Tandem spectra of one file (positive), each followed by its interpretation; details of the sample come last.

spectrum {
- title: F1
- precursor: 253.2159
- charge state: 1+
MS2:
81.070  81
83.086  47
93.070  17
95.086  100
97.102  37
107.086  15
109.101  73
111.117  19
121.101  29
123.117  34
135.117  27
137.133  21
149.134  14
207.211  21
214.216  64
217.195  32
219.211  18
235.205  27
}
Ion formula C16H29O2+; adduct and structure open. Likely class: Fatty Acyls. tR 5.3 min.
Peak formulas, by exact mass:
m/z 235.205 C16H27O+ (loss of H2O)
m/z 217.195 C16H25+ (loss of 2 H2O)
m/z 207.211 C15H27+ (loss of CH2O2)
m/z 137.133 C10H17+
m/z 135.117 C10H15+
m/z 123.117 C9H15+
m/z 121.101 C9H13+
m/z 111.117 C8H15+
m/z 109.101 C8H13+
m/z 107.086 C8H11+
m/z 97.102 C7H13+
m/z 95.086 C7H11+
m/z 93.070 C7H9+
m/z 83.086 C6H11+
m/z 81.070 C6H9+

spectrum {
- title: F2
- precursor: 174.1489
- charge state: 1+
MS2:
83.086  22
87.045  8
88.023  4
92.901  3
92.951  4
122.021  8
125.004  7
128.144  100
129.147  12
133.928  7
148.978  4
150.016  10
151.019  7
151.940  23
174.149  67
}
Ion C9H20NO2+, likely [M+H]+ of C9H19NO2; structure open. Likely class: Carboxylic acids and derivatives. tR 4.3 min.
Peak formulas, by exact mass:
m/z 174.149 C9H20NO2+ (precursor)
m/z 128.144 C8H18N+ (loss of CH2O2)
m/z 83.086 C6H11+ (loss of C3H9NO2)

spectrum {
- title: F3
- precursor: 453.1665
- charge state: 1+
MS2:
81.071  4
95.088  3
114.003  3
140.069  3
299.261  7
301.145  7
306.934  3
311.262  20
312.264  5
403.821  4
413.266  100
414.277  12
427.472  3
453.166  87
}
Not annotated. tR 4.9 min.

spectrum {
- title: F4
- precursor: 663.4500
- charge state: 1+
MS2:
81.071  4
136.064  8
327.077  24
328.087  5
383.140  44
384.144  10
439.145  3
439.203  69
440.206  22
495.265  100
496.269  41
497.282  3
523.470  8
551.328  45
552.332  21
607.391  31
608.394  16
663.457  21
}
Neutral formula C42H63O4P ([M+H]+); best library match Tris(2,4-di-tert-butylphenyl)phosphate, SMILES CC(C)(C)c1ccc(OP(=O)(Oc2ccc(C(C)(C)C)cc2C(C)(C)C)Oc2ccc(C(C)(C)C)cc2C(C)(C)C)c(C(C)(C)C)c1. Class: Organic acids and derivatives > Organic phosphoric acids and derivatives. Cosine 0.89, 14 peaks. tR 5.6 min.
Peak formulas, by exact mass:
m/z 663.457 C42H64O4P+ (precursor)
m/z 607.391 C38H56O4P+ (loss of C4H8)
m/z 551.328 C34H48O4P+
m/z 495.265 C30H40O4P+
m/z 439.203 C26H32O4P+
m/z 383.140 C22H24O4P+
m/z 327.077 C18H16O4P+

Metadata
Instrument: Q Exactive
This injection: run type: blank
Data set: Swabs from Forensics Body Decomposition Project
Accession: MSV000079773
